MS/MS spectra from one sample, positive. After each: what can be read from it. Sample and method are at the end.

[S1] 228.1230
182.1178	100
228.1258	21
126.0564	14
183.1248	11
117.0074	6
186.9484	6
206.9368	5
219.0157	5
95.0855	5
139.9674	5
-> Composition C11H18NO4+; not identified further. Class: Carboxylic acids and derivatives. It comes off at 4.5 min.
Fragment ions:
  95.0855 = C7H11+
  182.1178 = C10H16NO2+ loss of CH2O2
  228.1258 = precursor

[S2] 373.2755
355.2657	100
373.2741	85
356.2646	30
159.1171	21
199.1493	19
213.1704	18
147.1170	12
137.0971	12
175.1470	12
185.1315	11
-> Composition C24H37O3+; not identified further. Class: Steroids and steroid derivatives. It comes off at 6.3 min.
Fragment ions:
  137.0971 = C9H13O+
  147.1170 = C11H15+
  159.1171 = C12H15+
  199.1493 = C15H19+
  355.2657 = C24H35O2+ loss of H2O
  373.2741 = precursor

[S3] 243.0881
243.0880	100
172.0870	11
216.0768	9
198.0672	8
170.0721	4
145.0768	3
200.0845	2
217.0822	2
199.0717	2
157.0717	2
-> C12H10N4O2, [M+H]+: lumichrome or an isomer (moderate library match). n1c2cc(C)c(C)cc2nc2c(=O)[nH]c(=O)[nH]c12. Compound class: Organoheterocyclic compounds / Pteridines and derivatives. It comes off at 4.4 min.
Fragment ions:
  145.0768 = C9H9N2+ loss of C3H2N2O2
  170.0721 = C10H8N3+ loss of C2H3NO2
  172.0870 = C10H10N3+ loss of C2HNO2
  198.0672 = C11H8N3O+ loss of CH3NO
  216.0768 = C11H10N3O2+ loss of HCN
  243.0880 = precursor

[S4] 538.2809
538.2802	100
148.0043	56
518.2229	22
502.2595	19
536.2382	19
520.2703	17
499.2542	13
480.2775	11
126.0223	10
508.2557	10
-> Likely formula C26H45NO7S ([M+Na]+, ion C26H45NNaO7S+). Class: Steroids and steroid derivatives. It comes off at 5.1 min.
Fragment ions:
  126.0223 = C2H8NO3S+
  148.0043 = C2H7NNaO3S+
  520.2703 = C26H43NNaO6S+ loss of H2O
  538.2802 = precursor

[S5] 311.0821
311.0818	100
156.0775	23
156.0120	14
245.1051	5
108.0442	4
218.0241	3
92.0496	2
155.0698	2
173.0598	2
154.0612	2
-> Neutral formula C12H14N4O4S ([M+H]+); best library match Sulfadimethoxine, SMILES COc1cc(NS(=O)(=O)c2ccc(N)cc2)nc(OC)n1. Alternative with the same formula: Sulfadoxine (COc1ncnc(NS(=O)(=O)c2ccc(N)cc2)c1OC). Compound class: Benzenoids / Benzene and substituted derivatives. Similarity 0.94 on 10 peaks. It comes off at 4.8 min.
Fragment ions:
  92.0496 = C6H6N+
  108.0442 = C6H6NO+
  154.0612 = C6H8N3O2+
  155.0698 = C8H11O3+
  156.0120 = C6H6NO2S+
  156.0775 = C6H10N3O2+
  218.0241 = C6H8N3O4S+ loss of C6H7N
  245.1051 = C12H13N4O2+ loss of H2O2S
  311.0818 = precursor

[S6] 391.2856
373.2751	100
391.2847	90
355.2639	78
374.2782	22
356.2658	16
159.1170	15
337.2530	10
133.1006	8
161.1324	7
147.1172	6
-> Composition C24H39O4+; not identified further. Class: Steroids and steroid derivatives. It comes off at 6.2 min.
Fragment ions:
  133.1006 = C10H13+
  147.1172 = C11H15+
  159.1170 = C12H15+
  161.1324 = C12H17+
  337.2530 = C24H33O+ loss of 3 H2O
  355.2639 = C24H35O2+ loss of 2 H2O
  373.2751 = C24H37O3+ loss of H2O
  391.2847 = precursor

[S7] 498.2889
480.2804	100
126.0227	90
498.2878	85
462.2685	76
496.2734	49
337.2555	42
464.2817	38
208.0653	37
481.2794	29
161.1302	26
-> Composition C26H44NO6S+; not identified further. Class: Steroids and steroid derivatives. It comes off at 5.3 min.
Fragment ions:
  126.0227 = C2H8NO3S+
  208.0653 = C7H14NO4S+
  337.2555 = C21H37OS+
  462.2685 = C26H40NO4S+ loss of 2 H2O
  480.2804 = C26H42NO5S+ loss of H2O
  498.2878 = precursor

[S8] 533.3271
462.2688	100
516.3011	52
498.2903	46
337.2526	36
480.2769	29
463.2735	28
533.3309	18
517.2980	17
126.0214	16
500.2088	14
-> Level 3: C26H45NO7S | [M+NH4]+ | Taurocholic acid or isomer | O=S(=O)(O)CCNC(=O)CCC(C)C1CCC2C3C(O)CC4CC(O)CCC4(C)C3CC(O)C12C. Compound class: Steroids and steroid derivatives. It comes off at 5.7 min.
Fragment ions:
  462.2688 = C26H40NO4S+ loss of H9NO3
  480.2769 = C26H42NO5S+ loss of 2 H2O + NH3
  498.2903 = C26H44NO6S+ loss of H2O + NH3
  516.3011 = C26H46NO7S+ loss of NH3
  533.3309 = precursor

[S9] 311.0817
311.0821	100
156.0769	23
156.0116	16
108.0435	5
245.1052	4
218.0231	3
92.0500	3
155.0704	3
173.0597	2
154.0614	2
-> [M+H]+ of Sulfadimethoxine (C12H14N4O4S); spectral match. COc1cc(NS(=O)(=O)c2ccc(N)cc2)nc(OC)n1 Could also be Sulfadoxine (COc1ncnc(NS(=O)(=O)c2ccc(N)cc2)c1OC). Compound class: Benzene and substituted derivatives. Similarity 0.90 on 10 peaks. It comes off at 4.9 min.
Fragment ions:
  92.0500 = C6H6N+
  108.0435 = C4H4N4+•
  154.0614 = C6H8N3O2+
  155.0704 = C8H11O3+
  156.0116 = C6H6NO2S+
  156.0769 = C6H10N3O2+
  218.0231 = C6H8N3O4S+ loss of C6H7N
  245.1052 = C12H13N4O2+ loss of H2O2S
  311.0821 = precursor

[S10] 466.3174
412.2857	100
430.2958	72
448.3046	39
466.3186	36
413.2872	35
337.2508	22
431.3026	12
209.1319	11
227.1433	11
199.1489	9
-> C26H43NO6, seen as [M+H]+. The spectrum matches glycocholic acid, CC(CCC(=O)NCC(=O)O)C1CCC2C3C(O)CC4CC(O)CCC4(C)C3CC(O)C12C (MSI level 2). No standard was run, so an isomer is possible. Belongs to Steroids and steroid derivatives. It comes off at 6.0 min.
Fragment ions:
  199.1489 = C15H19+
  209.1319 = C16H17+
  227.1433 = C16H19O+
  412.2857 = C26H38NO3+ loss of 3 H2O
  430.2958 = C26H40NO4+ loss of 2 H2O
  431.3026 = C26H41NO4+•
  448.3046 = C26H42NO5+ loss of H2O
  466.3186 = precursor

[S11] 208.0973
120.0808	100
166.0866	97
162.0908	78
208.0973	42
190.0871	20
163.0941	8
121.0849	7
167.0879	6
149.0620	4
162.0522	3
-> C11H13NO3, seen as [M+H]+. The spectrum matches N-acetylphenylalanine, CC(=O)NC(Cc1ccccc1)C(=O)O (MSI level 2). Compound class: Organic acids and derivatives / Carboxylic acids and derivatives. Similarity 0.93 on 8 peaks. It comes off at 4.0 min.
Fragment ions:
  120.0808 = C8H10N+ phenylalanine immonium
  162.0908 = C10H12NO+ loss of CH2O2
  166.0866 = C9H12NO2+ loss of C2H2O
  190.0871 = C11H12NO2+ loss of H2O
  208.0973 = precursor

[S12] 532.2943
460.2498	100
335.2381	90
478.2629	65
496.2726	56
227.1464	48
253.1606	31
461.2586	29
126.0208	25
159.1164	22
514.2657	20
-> Composition C26H46NO8S+; not identified further. Class: Steroids and steroid derivatives. It comes off at 4.6 min.
Structure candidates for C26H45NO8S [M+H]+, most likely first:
  CC(CCC(=O)NCCS(=O)(=O)O)C1CCC2C3C(O)CC4C(O)C(O)CCC4(C)C3CC(O)C12C (0.19)
  CCC12CCC(O)CC1C(O)C(O)C1C3CCC(C(C)CCC(=O)NCCS(=O)(=O)O)C3C(O)CC12 (0.14)
  CC(CCC(=O)NCCS(=O)(=O)O)C1CCC2C3C(O)C(O)C4CC(O)CCC4(C)C3CC(O)C12C (in silico) (0.03)
  other (0.64)
Fragment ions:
  159.1164 = C12H15+
  227.1464 = C13H23OS+
  253.1606 = C18H21O+
  335.2381 = C24H31O+
  460.2498 = C23H40O7S+•
  461.2586 = C23H41O7S+ loss of C3H5NO
  478.2629 = C26H40NO5S+ loss of 3 H2O
  496.2726 = C26H42NO6S+ loss of 2 H2O

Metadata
Organism or sample type: Mus musculus
Mass spectrometer: maXis
Preparation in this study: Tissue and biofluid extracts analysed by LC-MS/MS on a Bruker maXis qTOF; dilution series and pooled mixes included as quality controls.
Run details: treatment: poly I:C, Streptococcus; material: liver
Study: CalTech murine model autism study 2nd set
